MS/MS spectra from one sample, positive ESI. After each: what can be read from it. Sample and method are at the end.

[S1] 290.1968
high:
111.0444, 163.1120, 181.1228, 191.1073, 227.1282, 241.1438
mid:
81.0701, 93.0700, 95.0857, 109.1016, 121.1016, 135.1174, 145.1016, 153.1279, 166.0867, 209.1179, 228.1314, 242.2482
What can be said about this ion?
Main product ions: 227.1282 C12H19O4+, 191.1073 C12H15O2+, 181.1228 C11H17O2+. Likely formula C14H24O5 ([M+NH4]+, ion C14H28NO5+). Estimated probability 0.96. Retention time: 4.5 min.

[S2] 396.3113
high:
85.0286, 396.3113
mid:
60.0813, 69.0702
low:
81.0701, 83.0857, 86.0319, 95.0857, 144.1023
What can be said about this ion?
Fragments: 95.0857 C7H11+, 85.0286 C4H5O2+, 69.0702 C5H9+, 60.0813 C3H10N+. Ion formula C23H42NO4+; adduct and structure open. Class: Fatty Acyls. Estimated probability 1.00. Retention time: 5.0 min.

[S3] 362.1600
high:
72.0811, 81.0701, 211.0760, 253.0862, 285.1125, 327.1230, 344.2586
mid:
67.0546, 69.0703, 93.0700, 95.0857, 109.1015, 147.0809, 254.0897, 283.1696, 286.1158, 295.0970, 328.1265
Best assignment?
Fragments: 327.1230 C19H19O5+, 285.1125 C17H17O4+, 253.0862 C16H13O3+. Ion formula C19H24NO6+; adduct and structure open. Estimated probability 0.96. Retention time: 3.9 min.

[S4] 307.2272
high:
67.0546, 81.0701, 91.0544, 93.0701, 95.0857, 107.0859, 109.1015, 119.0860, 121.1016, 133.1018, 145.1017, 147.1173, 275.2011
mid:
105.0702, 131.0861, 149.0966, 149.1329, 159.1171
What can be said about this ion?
Fragment formulas: 275.2011 C18H27O2+, 95.0857 C7H11+, 81.0701 C6H9+. Ion formula C19H31O3+; adduct and structure open. Estimated probability 1.00. Retention time: 4.7 min.
Possible structures for C19H30O3 [M+H]+ (probability): CCC=CCC1C(=O)C=CC1CCCCCCCC(=O)OC: 0.10; none of these: 0.90

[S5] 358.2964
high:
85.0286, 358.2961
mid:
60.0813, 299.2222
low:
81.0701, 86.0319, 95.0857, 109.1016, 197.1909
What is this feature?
Fragments: 299.2222 C17H31O4+, 85.0286 C4H5O2+, 60.0813 C3H10N+. Level 3: CAR 13:0 | C20H39NO4 | [M+H]+. Retention time: 4.8 min.

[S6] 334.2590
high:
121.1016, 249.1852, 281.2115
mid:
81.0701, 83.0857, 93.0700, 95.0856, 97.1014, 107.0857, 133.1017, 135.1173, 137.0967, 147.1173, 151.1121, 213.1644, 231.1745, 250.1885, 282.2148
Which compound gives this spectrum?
Likely formula C17H32O5 ([M+NH4]+, ion C17H36NO5+). Class: Fatty Acyls. Estimated probability 0.99. Retention time: 4.5 min.

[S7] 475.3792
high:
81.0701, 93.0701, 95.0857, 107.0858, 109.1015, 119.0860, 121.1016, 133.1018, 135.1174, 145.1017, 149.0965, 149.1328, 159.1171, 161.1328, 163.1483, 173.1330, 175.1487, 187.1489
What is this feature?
Main product ions: 109.1015 C8H13+, 95.0857 C7H11+. Level 4: C30H51O4+. Retention time: 4.6 min.

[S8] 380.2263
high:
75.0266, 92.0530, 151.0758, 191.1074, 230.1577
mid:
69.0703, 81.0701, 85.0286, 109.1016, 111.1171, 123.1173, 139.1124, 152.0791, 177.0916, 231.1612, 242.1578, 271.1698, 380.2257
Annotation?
Fragments: 230.1577 C12H24NOS+, 191.1074 C12H15O2+, 151.0758 C9H11O2+, 92.0530 C3H10NS+, 75.0266 C3H7S+, 69.0703 C5H9+. Likely formula C21H33NO3S ([M+H]+, ion C21H34NO3S+). Class: Benzopyrans. Estimated probability 0.99. Retention time: 4.7 min.
Possible structures for C21H33NO3S [M+H]+ (probability): CSCCNC(=O)C(C)CCCC1(C)CCc2cc(O)c(C)c(C)c2O1 (in silico): 0.21; none of these: 0.79

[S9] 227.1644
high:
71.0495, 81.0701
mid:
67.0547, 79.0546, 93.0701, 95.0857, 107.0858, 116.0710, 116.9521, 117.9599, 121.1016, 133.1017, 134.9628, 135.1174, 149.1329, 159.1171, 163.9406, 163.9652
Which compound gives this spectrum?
Fragment formulas: 81.0701 C6H9+, 71.0495 C4H7O+. Ion formula C13H23O3+; adduct and structure open. Estimated probability 1.00. Retention time: 4.3 min.

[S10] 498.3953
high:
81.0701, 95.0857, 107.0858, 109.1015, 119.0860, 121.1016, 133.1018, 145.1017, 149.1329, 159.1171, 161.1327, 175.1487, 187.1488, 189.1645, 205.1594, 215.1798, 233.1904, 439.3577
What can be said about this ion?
Ion formula C32H52NO3+; adduct and structure open. Estimated probability 0.97. Retention time: 4.8 min.

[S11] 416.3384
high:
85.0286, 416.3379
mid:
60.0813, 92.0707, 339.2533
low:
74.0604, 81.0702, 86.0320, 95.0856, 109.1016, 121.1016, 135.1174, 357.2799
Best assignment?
Fragments: 339.2533 C20H35O4+, 85.0286 C4H5O2+, 60.0813 C3H10N+. CAR 16:0;O, C23H45NO5, [M+H]+; acylcarnitine by its class-specific fragments. Retention time: 4.6 min.

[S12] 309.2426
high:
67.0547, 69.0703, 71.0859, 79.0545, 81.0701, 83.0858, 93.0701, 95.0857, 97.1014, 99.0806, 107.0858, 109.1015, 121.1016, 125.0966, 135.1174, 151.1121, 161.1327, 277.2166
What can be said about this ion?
Fragment formulas: 277.2166 C18H29O2+, 99.0806 C6H11O+, 71.0859 C5H11+. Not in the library, but it fragments like FA 18:3;O offset by +14.0157 = +CH2. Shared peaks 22, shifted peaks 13. Formula C19H32O3, [M+H]+. Most simply one more CH2 (methylated form or homolog), position undetermined. The scaffold is a hypothesis. Retention time: 4.4 min.

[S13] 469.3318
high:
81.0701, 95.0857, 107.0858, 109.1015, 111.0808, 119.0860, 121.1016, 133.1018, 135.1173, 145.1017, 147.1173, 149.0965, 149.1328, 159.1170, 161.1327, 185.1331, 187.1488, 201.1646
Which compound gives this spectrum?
Fragments: 161.1327 C12H17+, 109.1015 C8H13+, 95.0857 C7H11+. Ion formula C30H45O4+; adduct and structure open. Class: Prenol lipids. Estimated probability 1.00. Retention time: 4.7 min.

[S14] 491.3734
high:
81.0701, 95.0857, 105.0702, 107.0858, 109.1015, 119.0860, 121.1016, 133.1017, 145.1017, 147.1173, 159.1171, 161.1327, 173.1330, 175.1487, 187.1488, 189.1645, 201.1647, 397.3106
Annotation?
Level 3: related to the [M+H-H2O]+ ion of Panaxatriol, CC1(C)CCCC(C)(C2CCC3(C)C2C(O)CC2C4(C)CCC(O)C(C)(C)C4C(O)CC23C)O1, with +O2 (+31.9898 Da). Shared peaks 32, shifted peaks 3. Ion formula C30H51O5+. The link is tentative. Retention time: 4.3 min.

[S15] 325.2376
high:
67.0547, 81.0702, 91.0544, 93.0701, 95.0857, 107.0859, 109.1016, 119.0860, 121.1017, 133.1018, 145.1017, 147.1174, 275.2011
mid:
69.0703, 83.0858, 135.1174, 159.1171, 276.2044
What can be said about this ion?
Assigned ions: 275.2011 C18H27O2+, 133.1018 C10H13+, 95.0857 C7H11+, 81.0702 C6H9+. Ion formula C19H33O4+; adduct and structure open. Estimated probability 1.00. Retention time: 4.7 min.

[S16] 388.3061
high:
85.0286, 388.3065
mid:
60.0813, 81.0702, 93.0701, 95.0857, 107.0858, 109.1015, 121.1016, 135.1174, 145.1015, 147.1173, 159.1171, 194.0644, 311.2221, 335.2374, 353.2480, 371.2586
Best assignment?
Assigned ions: 95.0857 C7H11+, 85.0286 C4H5O2+. Level 3: CAR 14:0;O | C21H41NO5 | [M+H]+. Retention time: 4.2 min.

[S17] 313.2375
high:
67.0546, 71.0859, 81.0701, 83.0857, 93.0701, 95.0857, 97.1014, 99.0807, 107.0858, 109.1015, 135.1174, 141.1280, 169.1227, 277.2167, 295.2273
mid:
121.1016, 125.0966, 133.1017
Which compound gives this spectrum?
Assigned ions: 295.2273 C18H31O3+, 277.2167 C18H29O2+. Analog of FA 18:2;O; mass difference +15.9949, +O. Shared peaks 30, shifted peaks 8. That gives C18H32O4 ([M+H]+). The scaffold is a hypothesis. Retention time: 4.1 min.

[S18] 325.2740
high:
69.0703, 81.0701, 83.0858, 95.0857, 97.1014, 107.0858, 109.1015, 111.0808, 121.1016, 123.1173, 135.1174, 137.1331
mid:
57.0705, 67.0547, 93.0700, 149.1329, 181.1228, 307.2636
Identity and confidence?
Assigned ions: 109.1015 C8H13+, 95.0857 C7H11+. Ion formula C20H37O3+; adduct and structure open. Estimated probability 1.00. Retention time: 4.6 min.

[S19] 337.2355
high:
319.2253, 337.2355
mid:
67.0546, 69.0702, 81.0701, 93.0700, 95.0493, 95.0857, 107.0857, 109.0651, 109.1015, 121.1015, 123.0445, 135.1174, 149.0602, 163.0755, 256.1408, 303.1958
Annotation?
Ion formula C18H34NaO4+; adduct and structure open. Another ion of the same compound would help confirm this. Estimated probability 0.90. Retention time: 4.2 min.

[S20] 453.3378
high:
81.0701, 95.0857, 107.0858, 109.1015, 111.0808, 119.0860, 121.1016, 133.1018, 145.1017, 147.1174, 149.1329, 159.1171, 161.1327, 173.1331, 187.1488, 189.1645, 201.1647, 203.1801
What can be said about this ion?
Ion formula C30H45O3+; adduct and structure open. Estimated probability 1.00. Retention time: 4.5 min.

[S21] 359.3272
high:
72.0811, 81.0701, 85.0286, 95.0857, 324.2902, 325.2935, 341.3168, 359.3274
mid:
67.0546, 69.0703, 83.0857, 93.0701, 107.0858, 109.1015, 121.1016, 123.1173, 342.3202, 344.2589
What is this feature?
Likely formula C20H42N2O3 ([M+H]+, ion C20H43N2O3+). Estimated probability 0.95. Retention time: 4.0 min.
Possible structures for C20H42N2O3 [M+H]+ (probability): NCCCCNC(=O)CCCCCCCCC(O)CCCCCCO (in silico): 0.09; NCCCCNC(=O)CCCCCCCC(O)CCCCCCCO (in silico): 0.07; none of these: 0.84

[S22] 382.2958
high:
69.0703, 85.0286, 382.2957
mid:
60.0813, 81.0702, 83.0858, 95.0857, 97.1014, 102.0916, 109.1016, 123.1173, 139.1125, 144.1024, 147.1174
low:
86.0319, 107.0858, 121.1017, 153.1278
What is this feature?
Assigned ions: 123.1173 C9H15+, 109.1016 C8H13+, 85.0286 C4H5O2+, 81.0702 C6H9+, 69.0703 C5H9+, 60.0813 C3H10N+. Ion formula C22H40NO4+; adduct and structure open. Estimated probability 1.00. Retention time: 4.7 min.

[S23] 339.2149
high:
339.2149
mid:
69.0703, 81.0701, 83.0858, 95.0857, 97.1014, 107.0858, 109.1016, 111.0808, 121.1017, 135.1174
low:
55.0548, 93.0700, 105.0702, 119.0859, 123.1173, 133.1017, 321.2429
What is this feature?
Likely formula C17H32O5 ([M+Na]+, ion C17H32NaO5+). Class: Fatty Acyls. Another ion of the same compound would help confirm this. Estimated probability 0.92. Retention time: 4.5 min.

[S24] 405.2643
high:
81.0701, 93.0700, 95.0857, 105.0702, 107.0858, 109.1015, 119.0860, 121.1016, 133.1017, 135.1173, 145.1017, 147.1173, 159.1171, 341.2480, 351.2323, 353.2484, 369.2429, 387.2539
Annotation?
Fragment formulas: 387.2539 C24H35O4+, 107.0858 C8H11+, 105.0702 C8H9+. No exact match. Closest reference: cholic acid, CC(CCC(=O)O)C1CCC2C3C(O)CC4CC(O)CCC4(C)C3CC(O)C12C ([M+H-H2O]+ 391.2843), shifted by +13.9793 (+O -H2). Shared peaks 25, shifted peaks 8. Ion formula C24H37O5+. Treat the relationship as a lead only. Retention time: 4.1 min.

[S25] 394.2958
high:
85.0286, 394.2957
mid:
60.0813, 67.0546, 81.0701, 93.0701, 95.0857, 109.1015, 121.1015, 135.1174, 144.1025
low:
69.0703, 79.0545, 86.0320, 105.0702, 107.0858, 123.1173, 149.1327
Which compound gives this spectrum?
Peaks explained: 85.0286 C4H5O2+, 81.0701 C6H9+. CAR 16:3, C23H39NO4, [M+H]+; acylcarnitine by its class-specific fragments. Retention time: 4.8 min.

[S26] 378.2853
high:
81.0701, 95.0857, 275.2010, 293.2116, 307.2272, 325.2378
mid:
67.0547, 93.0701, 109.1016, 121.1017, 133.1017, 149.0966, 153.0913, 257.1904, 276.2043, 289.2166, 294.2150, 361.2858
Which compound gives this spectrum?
Peaks explained: 325.2378 C19H33O4+, 293.2116 C18H29O3+, 275.2010 C18H27O2+. Likely formula C19H36O6 ([M+NH4]+, ion C19H40NO6+). Class: Fatty Acyls. Estimated probability 0.99. Retention time: 4.3 min.

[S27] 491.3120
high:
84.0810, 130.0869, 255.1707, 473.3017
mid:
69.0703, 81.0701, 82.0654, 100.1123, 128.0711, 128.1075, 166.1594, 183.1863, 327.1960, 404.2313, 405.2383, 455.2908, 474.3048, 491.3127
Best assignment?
Assigned ions: 473.3017 C27H41N2O5+, 84.0810 C5H10N+. Ion formula probably C27H43N2O6+. Estimated probability 0.77. Retention time: 4.0 min.

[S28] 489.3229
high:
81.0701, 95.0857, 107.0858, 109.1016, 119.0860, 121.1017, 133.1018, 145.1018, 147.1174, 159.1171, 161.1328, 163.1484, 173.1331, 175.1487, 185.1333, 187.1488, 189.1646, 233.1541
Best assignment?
Peaks explained: 187.1488 C14H19+, 173.1331 C13H17+, 109.1016 C8H13+, 95.0857 C7H11+. Level 3: related to the [M+H-H2O]+ ion of Arjungenin, CC1(C)CCC2(C(=O)O)CCC3(C)C(=CCC4C5(C)CC(O)C(O)C(C)(CO)C5CCC43C)C2C1O, with +O -CH2 (+1.9793 Da). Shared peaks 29, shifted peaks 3. That gives C29H45O6+. The link is tentative. Retention time: 4.4 min.

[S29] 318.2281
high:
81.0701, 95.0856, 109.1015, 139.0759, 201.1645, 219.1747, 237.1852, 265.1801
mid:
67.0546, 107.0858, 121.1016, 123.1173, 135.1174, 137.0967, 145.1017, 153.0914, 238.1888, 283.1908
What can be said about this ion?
Peaks explained: 265.1801 C16H25O3+, 237.1852 C15H25O2+, 219.1747 C15H23O+, 201.1645 C15H21+, 95.0856 C7H11+, 81.0701 C6H9+. Ion formula C16H32NO5+; adduct and structure open. Estimated probability 1.00. Retention time: 3.9 min.

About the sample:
Organism: Mus musculus
Instrument: Q-Exactive
Genotype: Apoe knockout
Material: feces
Study: ApoEKO IHC mousegut
